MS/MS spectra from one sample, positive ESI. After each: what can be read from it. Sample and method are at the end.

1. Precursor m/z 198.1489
above 50% of base peak at m/z 135.117 [C10H15+ loss of CH5NO2], 152.143 [C10H18N+ loss of CH2O2], 198.149 [C11H20NO2+ (precursor)].
15-50% at m/z 69.070 [C5H9+], 93.070 [C7H9+], 97.065 [C6H9O+], 107.086 [C8H11+ loss of C3H9NO2], 153.127 [C10H17O+ loss of CH3NO].
below 15% at m/z 79.054 [C6H7+], 81.070 [C6H9+], 100.076 [C5H10NO+ loss of C6H10O], 111.117 [C8H15+ loss of C3H5NO2], 145.102 [C11H13+ loss of 2 H2O + NH3], 170.154 [C10H20NO+ loss of CO].
-> The ion is C11H20NO2+. Confidence 1.00. RT 3.6 min.
Structure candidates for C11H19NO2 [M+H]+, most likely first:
azacyclododecane-2,12-dione, O=C1CCCCCCCCCC(=O)N1, p=11%
not listed, p=89%

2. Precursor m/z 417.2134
above 50% of base peak at m/z 127.087 [C6H11N2O+], 155.082 [C7H11N2O2+].
15-50% at m/z 70.065 [C4H8N+], 116.071 [C5H10NO2+], 120.081 [C8H10N+], 302.150 [C16H20N3O3+].
below 15% at m/z 156.085, 263.139 [C14H19N2O3+], 274.155 [C15H20N3O2+], 417.213 [C21H29N4O5+ (precursor)].
-> Likely formula C21H28N4O5 ([M+H]+, ion C21H29N4O5+). Class: Polypeptides. Confidence 1.00. RT 2.7 min.
Structure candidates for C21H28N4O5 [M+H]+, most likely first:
NCC(=O)N1CCCC1C(=O)NC(Cc1ccccc1)C(=O)N1CCCC1C(=O)O (in silico), p=21%
not listed, p=79%

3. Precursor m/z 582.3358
above 50% of base peak at m/z 127.087 [C6H11N2O+], 155.082 [C7H11N2O2+], 582.337 [C25H44N9O7+ (precursor)].
15-50% at m/z 70.066 [C4H8N+].
below 15% at m/z 72.081 [C4H10N+], 112.087 [C5H10N3+], 115.086 [C5H11N2O+], 142.169, 152.082 [C7H10N3O+], 173.092 [C7H13N2O3+], 186.126, 197.104 [C8H13N4O2+], 312.167 [C13H22N5O4+], 410.253.
-> Likely formula C25H43N9O7 ([M+H]+, ion C25H44N9O7+). Class: Polypeptides. Confidence 0.98. RT 3.2 min.

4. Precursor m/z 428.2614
above 50% of base peak at m/z 428.262 [C18H34N7O5+ (precursor)].
15-50% at m/z 70.065 [C4H8N+], 127.087 [C6H11N2O+], 155.082 [C7H11N2O2+], 175.119 [C6H15N4O2+].
below 15% at m/z 60.056, 72.081 [C4H10N+], 112.087 [C5H10N3+], 116.071 [C5H10NO2+], 158.092 [C6H12N3O2+], 169.134 [C9H17N2O+], 198.088 [C8H12N3O3+], 215.114 [C8H15N4O3+], 411.235 [C18H31N6O5+ loss of NH3].
-> Likely formula C18H33N7O5 ([M+H]+, ion C18H34N7O5+). Class: Polypeptides. Confidence 0.99. RT 3.0 min.

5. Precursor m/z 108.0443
above 50% of base peak at m/z 80.050 [C5H6N+ loss of CO], 108.044 [C6H6NO+ (precursor)].
below 15% at m/z 53.039 [C4H5+ loss of C2HNO], 67.055, 71.930, 72.938, 79.055, 81.034 [C5H5O+ loss of HCN], 81.070, 91.054.
-> The ion is C6H6NO+. Confidence 1.00. RT 3.6 min.

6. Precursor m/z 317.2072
above 50% of base peak at m/z 86.097 [C5H12N+], 158.118 [C8H16NO2+].
15-50% at m/z 132.102 [C6H14NO2+].
below 15% at m/z 159.122, 186.113 [C9H16NO3+].
-> Likely formula C15H28N2O5 ([M+H]+, ion C15H29N2O5+). Class: Carboxylic acids and derivatives. Confidence 0.99. RT 3.4 min.

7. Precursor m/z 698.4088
above 50% of base peak at m/z 70.065 [C4H8N+].
15-50% at m/z 72.081 [C4H10N+], 84.045 [C4H6NO+], 86.097 [C5H12N+], 101.071 [C4H9N2O+], 115.087 [C5H11N2O+], 183.149 [C10H19N2O+], 226.119 [C10H16N3O3+], 355.162 [C15H23N4O6+].
below 15% at m/z 198.124 [C9H16N3O2+], 211.144 [C11H19N2O2+], 240.098 [C10H14N3O4+], 258.109 [C10H16N3O5+], 468.246 [C21H34N5O7+].
-> Likely formula C32H55N7O10 ([M+H]+, ion C32H56N7O10+). Class: Carboxylic acids and derivatives. Confidence 0.97. RT 3.1 min.

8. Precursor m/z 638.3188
above 50% of base peak at m/z 70.065 [C4H8N+].
15-50% at m/z 120.081 [C8H10N+], 199.108 [C9H15N2O3+], 217.133 [C13H17N2O+], 227.103 [C10H15N2O4+], 245.129 [C14H17N2O2+], 374.172 [C19H24N3O5+].
below 15% at m/z 72.081 [C4H10N+], 102.055 [C4H8NO2+], 166.086 [C9H12NO2+], 183.113 [C9H15N2O2+], 201.123 [C9H17N2O3+], 326.170, 473.239 [C24H33N4O6+].
-> Likely formula C33H43N5O8 ([M+H]+, ion C33H44N5O8+). Confidence 1.00. RT 3.6 min.
Structure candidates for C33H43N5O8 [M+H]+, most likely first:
CC(C)C(NC(=O)C(CCC(=O)O)NC(=O)C1CCCN1C(=O)C(N)Cc1ccccc1)C(=O)NC(Cc1ccccc1)C(=O)O (in silico), p=19%
not listed, p=81%

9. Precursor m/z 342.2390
above 50% of base peak at m/z 70.065 [C4H8N+], 229.155 [C11H21N2O3+].
15-50% at m/z 86.097 [C5H12N+], 183.150 [C10H19N2O+].
below 15% at m/z 183.166, 211.145 [C11H19N2O2+], 248.179, 309.185, 342.240 [C17H32N3O4+ (precursor)].
-> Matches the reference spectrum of diprotin A. Formula C17H31N3O4, ion [M+H]+, structure CCC(C)C(N)C(=O)N1CCCC1C(=O)NC(C(=O)O)C(C)CC. Isomers are not excluded. Class: Organic acids and derivatives / Carboxylic acids and derivatives. RT 2.8 min.

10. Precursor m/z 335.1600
above 50% of base peak at m/z 116.071 [C5H10NO2+].
15-50% at m/z 70.066 [C4H8N+], 120.081 [C8H10N+], 192.102 [C11H14NO2+].
below 15% at m/z 79.943, 117.075, 229.148.
-> Likely formula C17H22N2O5 ([M+H]+, ion C17H23N2O5+). Class: Carboxylic acids and derivatives. Confidence 0.99. RT 3.2 min.
Structure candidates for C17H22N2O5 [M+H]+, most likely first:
CC(O)C(=O)NC(Cc1ccccc1)C(=O)N1CCCC1C(=O)O (in silico), p=22%
not listed, p=78%

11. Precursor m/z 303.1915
above 50% of base peak at m/z 158.118 [C8H16NO2+].
15-50% at m/z 72.081 [C4H10N+], 86.097 [C5H12N+], 118.086 [C5H12NO2+].
below 15% at m/z 102.055, 159.121, 186.113 [C9H16NO3+], 226.894.
-> Likely formula C14H26N2O5 ([M+H]+, ion C14H27N2O5+). Confidence 1.00. RT 3.0 min.

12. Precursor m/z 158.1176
above 50% of base peak at m/z 86.097 [C5H12N+ loss of C3H4O2].
15-50% at m/z 158.118 [C8H16NO2+ (precursor)].
below 15% at m/z 55.935, 69.070 [C5H9+ loss of C3H7NO2], 90.055, 102.055 [C4H8NO2+ loss of C4H8], 128.951, 146.961.
-> The ion is C8H16NO2+. Confidence 0.99. RT 3.0 min.

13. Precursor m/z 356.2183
above 50% of base peak at m/z 86.097 [C5H12N+], 132.102 [C6H14NO2+].
15-50% at m/z 197.128 [C10H17N2O2+].
below 15% at m/z 84.045 [C4H6NO+], 129.065, 141.066, 225.124 [C11H17N2O3+].
-> The ion is C17H30N3O5+. Confidence 1.00. RT 3.3 min.

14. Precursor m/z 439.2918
above 50% of base peak at m/z 70.066 [C4H8N+], 229.155 [C11H21N2O3+], 326.208 [C16H28N3O4+].
15-50% at m/z 86.097 [C5H12N+], 183.149 [C10H19N2O+], 211.144 [C11H19N2O2+].
below 15% at m/z 98.060 [C5H8NO+], 126.055 [C6H8NO2+], 230.158, 327.211, 439.292 [C22H39N4O5+ (precursor)].
-> Likely formula C22H38N4O5 ([M+H]+, ion C22H39N4O5+). Class: Polypeptides. Confidence 1.00. RT 3.0 min.
Structure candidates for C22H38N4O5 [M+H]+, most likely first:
CC(C)CC(N)C(=O)N1CCCC1C(=O)N1CCCC1C(=O)NC(CC(C)C)C(=O)O, p=4%
CCC(C)C(NC(=O)C1CCCN1C(=O)C1CCCN1C(=O)C(N)CC(C)C)C(=O)O (in silico), p=4%
CCC(C)C(N)C(=O)N1CCCC1C(=O)N1CCCC1C(=O)NC(C(=O)O)C(C)CC (in silico), p=3%
CCC(C)C(N)C(=O)N1CCCC1C(=O)N1CCCC1C(=O)NC(CC(C)C)C(=O)O (in silico), p=3%
not listed, p=86%

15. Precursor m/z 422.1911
above 50% of base peak at m/z 86.097 [C5H12N+], 132.102 [C6H14NO2+].
15-50% at m/z 136.076 [C8H10NO+], 143.118 [C7H15N2O+], 189.123 [C8H17N2O3+], 206.081 [C11H12NO3+].
below 15% at m/z 56.050 [C3H6N+], 74.105, 107.049 [C7H7O+], 127.982, 175.203, 194.135, 234.074.
-> Likely formula C20H27N3O7 ([M+H]+, ion C20H28N3O7+). Class: Polypeptides. Confidence 0.98. RT 3.4 min.

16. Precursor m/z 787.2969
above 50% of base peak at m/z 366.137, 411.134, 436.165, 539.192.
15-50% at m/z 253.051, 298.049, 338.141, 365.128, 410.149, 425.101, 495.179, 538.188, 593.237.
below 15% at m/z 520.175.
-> Unassigned. RT 3.0 min.

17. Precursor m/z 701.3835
above 50% of base peak at m/z 72.081 [C4H10N+], 86.097 [C5H12N+], 185.165 [C10H21N2O+], 244.093 [C9H14N3O5+].
15-50% at m/z 87.055 [C3H7N2O+], 213.160 [C11H21N2O2+], 216.098 [C8H14N3O4+], 226.083, 228.134 [C10H18N3O3+], 229.119 [C10H17N2O4+], 327.203 [C15H27N4O4+].
below 15% at m/z 102.055 [C4H8NO2+], 246.145 [C10H20N3O4+], 359.121.
-> Likely formula C30H52N8O11 ([M+H]+, ion C30H53N8O11+). Class: Carboxylic acids and derivatives. Confidence 0.99. RT 2.7 min.

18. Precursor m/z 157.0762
above 50% of base peak at m/z 157.076 [C10H9N2+ (precursor)].
below 15% at m/z 53.940, 60.952, 69.070, 72.081, 74.931, 86.097, 95.951, 125.002, 126.955, 130.065 [C9H8N+ loss of HCN], 144.965.
-> Likely formula C10H8N2 ([M+H]+, ion C10H9N2+). Confidence 0.91. RT 3.5 min.

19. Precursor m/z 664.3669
above 50% of base peak at m/z 70.065 [C4H8N+], 229.155 [C11H21N2O3+], 326.208 [C16H28N3O4+].
15-50% at m/z 86.097 [C5H12N+].
below 15% at m/z 98.060 [C5H8NO+], 126.055 [C6H8NO2+], 181.060, 183.149 [C10H19N2O+], 280.204, 311.171, 327.211, 339.167 [C15H23N4O5+], 436.221.
-> Likely formula C31H49N7O9 ([M+H]+, ion C31H50N7O9+). Class: Polypeptides. Confidence 0.95. RT 3.4 min.

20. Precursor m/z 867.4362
above 50% of base peak at m/z 110.071 [C5H8N3+], 129.102 [C6H13N2O+].
15-50% at m/z 70.066 [C4H8N+], 84.081 [C5H10N+], 235.119 [C11H15N4O2+], 263.140 [C14H19N2O3+].
below 15% at m/z 86.097 [C5H12N+], 176.119 [C10H14N3+], 207.150 [C12H19N2O+], 364.177, 440.250, 450.235, 468.250 [C26H34N3O5+], 605.308.
-> Likely formula C41H58N10O11 ([M+H]+, ion C41H59N10O11+). Confidence 0.94. RT 2.8 min.

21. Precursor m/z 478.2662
above 50% of base peak at m/z 86.097 [C5H12N+].
15-50% at m/z 131.118 [C6H15N2O+], 242.150 [C11H20N3O3+].
below 15% at m/z 89.060, 120.081 [C8H10N+], 154.098 [C7H12N3O+], 166.086 [C9H12NO2+], 208.098 [C11H14NO3+], 225.125 [C11H17N2O3+], 313.190, 347.173.
-> Likely formula C23H35N5O6 ([M+H]+, ion C23H36N5O6+). Confidence 0.99. RT 2.7 min.
Structure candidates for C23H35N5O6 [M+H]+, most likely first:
CCC(C)C(N)C(=O)NC(CCC(N)=O)C(=O)NC(C)C(=O)NC(Cc1ccccc1)C(=O)O (in silico), p=21%
not listed, p=79%

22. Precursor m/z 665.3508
above 50% of base peak at m/z 86.097 [C5H12N+], 136.076 [C8H10NO+], 249.160 [C14H21N2O2+].
15-50% at m/z 84.045 [C4H6NO+], 129.066 [C5H9N2O2+], 240.098 [C10H14N3O4+], 242.150 [C11H20N3O3+], 243.134 [C11H19N2O4+], 260.161 [C11H22N3O4+], 277.155 [C15H21N2O3+].
below 15% at m/z 102.055 [C4H8NO2+], 132.102 [C6H14NO2+], 197.129 [C10H17N2O2+], 258.109 [C10H16N3O5+].
-> Likely formula C31H48N6O10 ([M+H]+, ion C31H49N6O10+). Class: Carboxylic acids and derivatives. Confidence 0.99. RT 3.0 min.

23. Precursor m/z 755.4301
above 50% of base peak at m/z 70.065 [C4H8N+], 226.119 [C10H16N3O3+].
15-50% at m/z 115.087 [C5H11N2O+], 355.162 [C15H23N4O6+].
below 15% at m/z 72.081 [C4H10N+], 84.045, 86.097 [C5H12N+], 101.071 [C4H9N2O+], 132.102, 143.118, 198.124 [C9H16N3O2+], 258.109 [C10H16N3O5+], 454.230, 585.325 [C26H45N6O9+].
-> Likely formula C34H58N8O11 ([M+H]+, ion C34H59N8O11+). Confidence 0.97. RT 3.2 min.

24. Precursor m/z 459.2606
above 50% of base peak at m/z 70.066 [C4H8N+].
15-50% at m/z 169.134 [C9H17N2O+], 197.129 [C10H17N2O2+], 263.139 [C14H19N2O3+], 360.193 [C19H26N3O4+ loss of C5H9NO].
below 15% at m/z 72.081 [C4H10N+], 98.060 [C5H8NO+], 126.055 [C6H8NO2+], 264.142, 459.259 [C24H35N4O5+ (precursor)].
-> Likely formula C24H34N4O5 ([M+H]+, ion C24H35N4O5+). Class: Polypeptides. Confidence 0.99. RT 2.9 min.
Structure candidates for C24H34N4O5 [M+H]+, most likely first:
CC(C)C(N)C(=O)N1CCCC1C(=O)N1CCCC1C(=O)NC(Cc1ccccc1)C(=O)O (in silico), p=22%
not listed, p=78%

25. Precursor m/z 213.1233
above 50% of base peak at m/z 70.065 [C4H8N+].
15-50% at m/z 88.076 [C4H10NO+], 116.071 [C5H10NO2+ loss of C5H7NO], 213.124 [C10H17N2O3+ (precursor)].
below 15% at m/z 131.930, 149.941.
-> Likely formula C10H16N2O3 ([M+H]+, ion C10H17N2O3+). Class: Carboxylic acids and derivatives. Confidence 0.95. RT 2.9 min.
Structure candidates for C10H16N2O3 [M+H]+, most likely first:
Pro-Pro, O=C(O)C1CCCN1C(=O)C1CCCN1, p=36%
not listed, p=64%

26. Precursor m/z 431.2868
above 50% of base peak at m/z 72.081 [C4H10N+], 86.097 [C5H12N+], 185.165 [C10H21N2O+], 219.134 [C9H19N2O4+].
15-50% at m/z 60.045 [C2H6NO+], 105.070 [C8H9+], 132.102 [C6H14NO2+], 173.129 [C8H17N2O2+], 201.124 [C9H17N2O3+], 213.160 [C11H21N2O2+].
below 15% at m/z 121.065 [C8H9O+], 186.169, 300.193 [C14H26N3O4+], 314.208.
-> Likely formula C20H38N4O6 ([M+H]+, ion C20H39N4O6+). Class: Polypeptides. Confidence 0.99. RT 3.1 min.

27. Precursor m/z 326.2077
above 50% of base peak at m/z 70.065 [C4H8N+], 229.155 [C11H21N2O3+ loss of C5H7NO], 326.208 [C16H28N3O4+ (precursor)].
below 15% at m/z 98.060 [C5H8NO+], 104.053, 120.081 [C8H10N+], 126.055 [C6H8NO2+], 166.087 [C9H12NO2+], 167.117, 195.114 [C10H15N2O2+], 230.159.
-> The ion is C16H28N3O4+. Class: Polypeptides. Confidence 1.00. RT 3.3 min.

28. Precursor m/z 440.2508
above 50% of base peak at m/z 70.065 [C4H8N+], 244.130 [C10H18N3O4+].
15-50% at m/z 147.077 [C5H11N2O3+].
below 15% at m/z 130.050 [C5H8NO3+], 169.134 [C9H17N2O+], 197.128, 227.103 [C10H15N2O4+], 245.133.
-> Likely formula C20H33N5O6 ([M+H]+, ion C20H34N5O6+). Class: Polypeptides. Confidence 1.00. RT 2.8 min.
Structure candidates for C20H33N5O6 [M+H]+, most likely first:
CC(C)C(NC(=O)C1CCCN1)C(=O)N1CCCC1C(=O)NC(CCC(N)=O)C(=O)O (in silico), p=22%
not listed, p=78%

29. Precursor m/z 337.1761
above 50% of base peak at m/z 136.076 [C8H10NO+], 178.086 [C10H12NO2+].
15-50% at m/z 86.097 [C5H12N+], 132.102 [C6H14NO2+].
below 15% at m/z 63.048, 134.156, 137.080, 206.082 [C11H12NO3+].
-> Likely formula C17H24N2O5 ([M+H]+, ion C17H25N2O5+). Class: Carboxylic acids and derivatives. Confidence 0.97. RT 3.1 min.

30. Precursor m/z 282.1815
above 50% of base peak at m/z 110.071 [C5H8N3+ histidine immonium], 156.077 [C6H10N3O2+ from *NC(Cc1c[nH]cn1)C(=O)O].
15-50% at m/z 282.181 [C14H24N3O3+ (precursor)].
below 15% at m/z 57.070, 95.061 [C5H7N2+], 236.176 [C13H22N3O+ loss of CH2O2], 264.170 [C14H22N3O2+ loss of H2O].
-> Level 2: C14H23N3O3 | [M+H]+ | CCCCCCCC(=O)NC(Cc1c[nH]cn1)C(=O)O. RT 3.2 min.

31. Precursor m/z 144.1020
above 50% of base peak at m/z 72.081 [C4H10N+ loss of C3H4O2].
15-50% at m/z 121.966, 144.102 [C7H14NO2+ (precursor)].
below 15% at m/z 55.055 [C4H7+ loss of C3H7NO2], 84.960.
-> The ion is C7H14NO2+. Confidence 1.00. RT 3.1 min.

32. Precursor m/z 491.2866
above 50% of base peak at m/z 70.066 [C4H8N+], 279.134 [C14H19N2O4+].
below 15% at m/z 72.081 [C4H10N+], 86.097 [C5H12N+], 185.165 [C10H21N2O+], 280.137.
-> Likely formula C25H38N4O6 ([M+H]+, ion C25H39N4O6+). Confidence 0.99. RT 2.7 min.
Structure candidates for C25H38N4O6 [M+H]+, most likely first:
CCC(C)C(N)C(=O)NC(C(=O)N1CCCC1C(=O)NC(Cc1ccc(O)cc1)C(=O)O)C(C)C (in silico), p=8%
CCC(C)C(NC(=O)C(N)C(C)C)C(=O)N1CCCC1C(=O)NC(Cc1ccc(O)cc1)C(=O)O (in silico), p=3%
not listed, p=89%

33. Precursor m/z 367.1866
above 50% of base peak at m/z 136.076 [C8H10NO+], 208.097 [C11H14NO3+].
15-50% at m/z 86.097 [C5H12N+], 132.102 [C6H14NO2+].
below 15% at m/z 137.079, 209.101, 236.092 [C12H14NO4+].
-> Likely formula C18H26N2O6 ([M+H]+, ion C18H27N2O6+). Class: Polypeptides. Confidence 1.00. RT 3.1 min.

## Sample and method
Organism listed for the study: Bacteria
Instrument: Q Exactive
Strain: JB232
Study: Cheese culture extracts 20190516
